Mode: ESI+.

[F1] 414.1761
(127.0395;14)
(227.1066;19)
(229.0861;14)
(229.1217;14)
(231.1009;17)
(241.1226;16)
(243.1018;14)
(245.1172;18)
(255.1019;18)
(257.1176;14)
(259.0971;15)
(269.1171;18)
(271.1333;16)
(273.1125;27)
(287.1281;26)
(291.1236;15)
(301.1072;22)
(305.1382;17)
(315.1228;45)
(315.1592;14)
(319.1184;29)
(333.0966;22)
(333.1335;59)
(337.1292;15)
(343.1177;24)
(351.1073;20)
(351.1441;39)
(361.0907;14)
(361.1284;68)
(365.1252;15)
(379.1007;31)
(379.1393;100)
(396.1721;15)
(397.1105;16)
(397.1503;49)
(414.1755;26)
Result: Likely formula C19H24O9 ([M+NH4]+, ion C19H28NO9+). Estimated probability 0.97. tR 4.1 min.
Fragment ions: 127.0395 C6H7O3+; 227.1066 C15H15O2+ (C4H13NO7 lost); 241.1226 C16H17O2+ (C3H11NO7 lost); 245.1172 C15H17O3+ (C4H11NO6 lost); 255.1019 C16H15O3+ (C3H13NO6 lost); 257.1176 C16H17O3+ (C3H11NO6 lost); 269.1171 C17H17O3+ (C2H11NO6 lost); 271.1333 C17H19O3+ (C2H9NO6 lost); 273.1125 C16H17O4+ (C3H11NO5 lost); 287.1281 C17H19O4+ (C2H9NO5 lost); 291.1236 C16H19O5+ (C3H9NO4 lost); 301.1072 C17H17O5+ (C2H11NO4 lost); 305.1382 C17H21O5+ (C2H7NO4 lost); 315.1228 C18H19O5+ (CH9NO4 lost); 319.1184 C17H19O6+ (C2H9NO3 lost); 333.0966 C17H17O7+ (C2H11NO2 lost); 333.1335 C18H21O6+ (CH7NO3 lost); 337.1292 C17H21O7+ (C2H7NO2 lost); 343.1177 C19H19O6+ (H9NO3 lost); 351.1073 C17H19O8+ (C2H9NO lost); 351.1441 C18H23O7+ (CH5NO2 lost); 361.1284 C19H21O7+ (2 H2O + NH3 lost); 379.1393 C19H23O8+ (H2O + NH3 lost); 397.1503 C19H25O9+ (NH3 lost); 414.1755 C19H28NO9+ (precursor)

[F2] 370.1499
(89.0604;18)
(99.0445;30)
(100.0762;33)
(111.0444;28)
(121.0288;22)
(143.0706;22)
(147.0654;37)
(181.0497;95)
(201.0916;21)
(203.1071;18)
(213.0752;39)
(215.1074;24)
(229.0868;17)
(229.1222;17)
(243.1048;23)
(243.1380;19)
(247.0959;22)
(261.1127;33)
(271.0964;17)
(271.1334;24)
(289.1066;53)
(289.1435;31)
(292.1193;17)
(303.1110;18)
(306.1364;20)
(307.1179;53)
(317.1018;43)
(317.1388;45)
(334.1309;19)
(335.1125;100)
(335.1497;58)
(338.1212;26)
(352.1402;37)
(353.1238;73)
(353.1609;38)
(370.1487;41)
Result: The ion is C17H24NO8+. Estimated probability 1.00. tR 4.1 min.
Fragment ions: 89.0604 C4H9O2+; 99.0445 C5H7O2+; 111.0444 C6H7O2+; 121.0288 C7H5O2+; 143.0706 C7H11O3+; 147.0654 C6H11O4+; 181.0497 C9H9O4+ (C8H15NO4 lost); 201.0916 C13H13O2+ (C4H11NO6 lost); 203.1071 C13H15O2+ (C4H9NO6 lost); 215.1074 C14H15O2+ (C3H9NO6 lost); 229.0868 C14H13O3+ (C3H11NO5 lost); 229.1222 C15H17O2+ (C2H7NO6 lost); 243.1380 C16H19O2+ (CH5NO6 lost); 261.1127 C15H17O4+ (C2H7NO4 lost); 271.0964 C16H15O4+ (CH9NO4 lost); 292.1193 C15H18NO5+ (C2H6O3 lost); 303.1110 C16H17NO5+•; 307.1179 C16H19O6+ (CH5NO2 lost); 317.1018 C17H17O6+ (2 H2O + NH3 lost); 335.1125 C17H19O7+ (H2O + NH3 lost); 352.1402 C17H22NO7+ (H2O lost); 353.1238 C17H21O8+ (NH3 lost); 370.1487 C17H24NO8+ (precursor)

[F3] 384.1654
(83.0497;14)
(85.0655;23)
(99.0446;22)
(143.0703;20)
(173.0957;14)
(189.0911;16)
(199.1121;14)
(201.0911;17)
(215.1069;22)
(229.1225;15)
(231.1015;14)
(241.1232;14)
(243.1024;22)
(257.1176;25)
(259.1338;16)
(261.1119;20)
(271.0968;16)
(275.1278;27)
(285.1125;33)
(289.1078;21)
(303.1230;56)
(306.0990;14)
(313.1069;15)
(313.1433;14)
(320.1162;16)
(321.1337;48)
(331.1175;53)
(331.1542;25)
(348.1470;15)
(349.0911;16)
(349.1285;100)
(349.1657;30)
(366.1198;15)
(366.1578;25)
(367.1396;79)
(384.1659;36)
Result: The ion is C18H26NO8+. Estimated probability 1.00. tR 4.0 min.
Fragment ions: 83.0497 C5H7O+; 85.0655 C5H9O+; 99.0446 C5H7O2+; 143.0703 C7H11O3+; 173.0957 C12H13O+; 189.0911 C12H13O2+ (C6H13NO6 lost); 199.1121 C14H15O+ (C4H11NO7 lost); 201.0911 C13H13O2+ (C5H13NO6 lost); 215.1069 C14H15O2+ (C4H11NO6 lost); 229.1225 C15H17O2+ (C3H9NO6 lost); 231.1015 C14H15O3+ (C4H11NO5 lost); 241.1232 C16H17O2+ (C2H9NO6 lost); 243.1024 C15H15O3+ (C3H11NO5 lost); 257.1176 C16H17O3+ (C2H9NO5 lost); 259.1338 C16H19O3+ (C2H7NO5 lost); 261.1119 C15H17O4+ (C3H9NO4 lost); 271.0968 C16H15O4+ (C2H11NO4 lost); 275.1278 C16H19O4+ (C2H7NO4 lost); 285.1125 C17H17O4+ (CH9NO4 lost); 289.1078 C16H17O5+ (C2H9NO3 lost); 303.1230 C17H19O5+ (CH7NO3 lost); 313.1069 C18H17O5+ (H9NO3 lost); 321.1337 C17H21O6+ (CH5NO2 lost); 331.1175 C18H19O6+ (2 H2O + NH3 lost); 349.1285 C18H21O7+ (H2O + NH3 lost); 367.1396 C18H23O8+ (NH3 lost); 384.1659 C18H26NO8+ (precursor)

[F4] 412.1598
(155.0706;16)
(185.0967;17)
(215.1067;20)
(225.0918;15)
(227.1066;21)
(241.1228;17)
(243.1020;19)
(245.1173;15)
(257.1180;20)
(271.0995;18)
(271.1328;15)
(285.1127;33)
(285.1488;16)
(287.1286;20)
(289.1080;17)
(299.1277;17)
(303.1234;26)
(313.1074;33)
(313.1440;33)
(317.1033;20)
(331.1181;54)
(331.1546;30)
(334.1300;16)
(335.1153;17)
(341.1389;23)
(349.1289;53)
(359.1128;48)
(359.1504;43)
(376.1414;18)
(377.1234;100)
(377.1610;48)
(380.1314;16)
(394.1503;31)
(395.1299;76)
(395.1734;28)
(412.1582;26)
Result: The ion is C19H26NO9+. Estimated probability 0.99. tR 4.1 min.
Fragment ions: 155.0706 C8H11O3+; 185.0967 C13H13O+; 215.1067 C14H15O2+ (C5H11NO7 lost); 225.0918 C15H13O2+ (C4H13NO7 lost); 227.1066 C15H15O2+ (C4H11NO7 lost); 241.1228 C16H17O2+ (C3H9NO7 lost); 243.1020 C15H15O3+ (C4H11NO6 lost); 245.1173 C15H17O3+ (C4H9NO6 lost); 257.1180 C16H17O3+ (C3H9NO6 lost); 271.1328 C17H19O3+ (C2H7NO6 lost); 285.1127 C17H17O4+ (C2H9NO5 lost); 285.1488 C18H21O3+ (CH5NO6 lost); 287.1286 C17H19O4+ (C2H7NO5 lost); 289.1080 C16H17O5+ (C3H9NO4 lost); 299.1277 C18H19O4+ (CH7NO5 lost); 303.1234 C17H19O5+ (C2H7NO4 lost); 313.1074 C18H17O5+ (CH9NO4 lost); 317.1033 C17H17O6+ (C2H9NO3 lost); 331.1181 C18H19O6+ (CH7NO3 lost); 334.1300 C17H20NO6+ (C2H6O3 lost); 349.1289 C18H21O7+ (CH5NO2 lost); 359.1128 C19H19O7+ (2 H2O + NH3 lost); 377.1234 C19H21O8+ (H2O + NH3 lost); 394.1503 C19H24NO8+ (H2O lost); 412.1582 C19H26NO9+ (precursor)

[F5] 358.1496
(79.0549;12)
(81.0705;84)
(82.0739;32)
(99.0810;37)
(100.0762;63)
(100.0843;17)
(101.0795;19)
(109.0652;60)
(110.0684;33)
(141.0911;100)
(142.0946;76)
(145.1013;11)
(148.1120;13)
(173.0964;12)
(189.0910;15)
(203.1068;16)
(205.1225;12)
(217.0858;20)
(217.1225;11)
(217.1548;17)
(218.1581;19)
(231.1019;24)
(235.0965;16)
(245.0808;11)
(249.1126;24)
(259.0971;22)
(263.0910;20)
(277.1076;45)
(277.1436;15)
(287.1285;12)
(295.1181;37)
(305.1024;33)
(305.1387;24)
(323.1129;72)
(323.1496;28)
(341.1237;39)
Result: The ion is C16H24NO8+. Estimated probability 1.00. tR 4.1 min.
Fragment ions: 79.0549 C6H7+; 81.0705 C6H9+; 99.0810 C6H11O+; 109.0652 C7H9O+; 141.0911 C8H13O2+; 173.0964 C12H13O+ (C4H11NO7 lost); 189.0910 C12H13O2+ (C4H11NO6 lost); 203.1068 C13H15O2+ (C3H9NO6 lost); 205.1225 C13H17O2+ (C3H7NO6 lost); 217.0858 C13H13O3+ (C3H11NO5 lost); 217.1225 C14H17O2+ (C2H7NO6 lost); 231.1019 C14H15O3+ (C2H9NO5 lost); 235.0965 C13H15O4+ (C3H9NO4 lost); 245.0808 C14H13O4+ (C2H11NO4 lost); 249.1126 C14H17O4+ (C2H7NO4 lost); 259.0971 C15H15O4+ (CH9NO4 lost); 277.1076 C15H17O5+ (CH7NO3 lost); 295.1181 C15H19O6+ (CH5NO2 lost); 305.1024 C16H17O6+ (2 H2O + NH3 lost); 323.1129 C16H19O7+ (H2O + NH3 lost); 341.1237 C16H21O8+ (NH3 lost)

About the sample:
Source given for the study: environmental samples
MS platform: Q Exactive
Preparation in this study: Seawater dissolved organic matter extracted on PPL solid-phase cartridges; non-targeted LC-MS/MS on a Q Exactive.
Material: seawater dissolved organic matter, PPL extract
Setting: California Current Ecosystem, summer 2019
Extract: PPL solid-phase extraction
Dataset: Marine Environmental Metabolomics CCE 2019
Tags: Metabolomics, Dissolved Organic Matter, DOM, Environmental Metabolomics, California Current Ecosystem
